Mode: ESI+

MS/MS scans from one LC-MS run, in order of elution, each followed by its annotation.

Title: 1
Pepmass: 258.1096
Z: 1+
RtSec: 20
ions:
  - [60.0812, 23]
  - [62.9821, 65]
  - [80.9479, 21]
  - [82.9450, 21]
  - [86.0965, 63, "C5H12N+"]
  - [104.1069, 1000, "C5H14NO+"]
  - [105.1103, 27]
  - [112.0505, 42]
  - [124.9998, 100, "C2H6O4P+"]
  - [126.0661, 134]
  - [127.0501, 30]
  - [154.9691, 451]
  - [184.0734, 67, "C5H15NO4P+"]
  - [212.9994, 36]
  - [258.1098, 172, "C8H21NO6P+ (precursor)"]
Call: Composition C8H21NO6P+; not identified further. Class: Glycerophospholipids.

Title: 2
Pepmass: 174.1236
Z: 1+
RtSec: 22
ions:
  - [56.9652, 13]
  - [57.0452, 55, "C2H5N2+"]
  - [60.0561, 86]
  - [70.0654, 114, "C4H8N+"]
  - [71.0606, 110, "C3H7N2+"]
  - [72.0810, 21, "C4H10N+"]
  - [84.9599, 17]
  - [86.0601, 41, "C4H8NO+"]
  - [86.0965, 338, "C5H12N+"]
  - [87.0441, 178, "C4H7O2+"]
  - [87.0997, 40]
  - [88.0869, 30, "C3H10N3+"]
  - [104.0706, 95, "C4H10NO2+"]
  - [116.0706, 89, "C5H10NO2+"]
  - [128.1065, 14]
  - [130.0975, 32, "C5H12N3O+"]
  - [132.1019, 83, "C6H14NO2+"]
  - [133.1056, 15]
  - [143.0815, 25, "C6H11N2O2+"]
  - [151.9373, 20]
  - [158.0924, 30, "C6H12N3O2+"]
  - [174.1238, 1000, "C7H16N3O2+ (precursor)"]
Call: C7H16N3O2+; most likely C7H15N3O2 as [M+H]+. No structure assigned.

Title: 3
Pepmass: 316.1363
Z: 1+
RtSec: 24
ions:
  - [143.0315, 595, "C4H8NaO4+"]
  - [149.0599, 20]
  - [154.0838, 30]
  - [184.9797, 94]
  - [196.0944, 1000, "C8H15NNaO3+"]
  - [197.0981, 52]
  - [201.0603, 29]
  - [202.0686, 23, "C6H13NNaO5+"]
  - [236.1256, 42, "C11H19NNaO3+"]
  - [237.1109, 37]
  - [272.1466, 40, "C11H23NNaO5+"]
  - [280.1147, 23]
  - [316.1364, 399, "C12H23NNaO7+ (precursor)"]
Call: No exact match. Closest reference: a known compound, CC(C)C(NC(C=O)C(O)C(O)C(O)CO)C(=O)O ([M+Na]+ 302.1210), shifted by +14.0157 (+CH2). Likely C12H23NO7, observed as [M+Na]+. Probably one more CH2 (methylated form or homolog); the site is not known. Treat the relationship as a lead only.
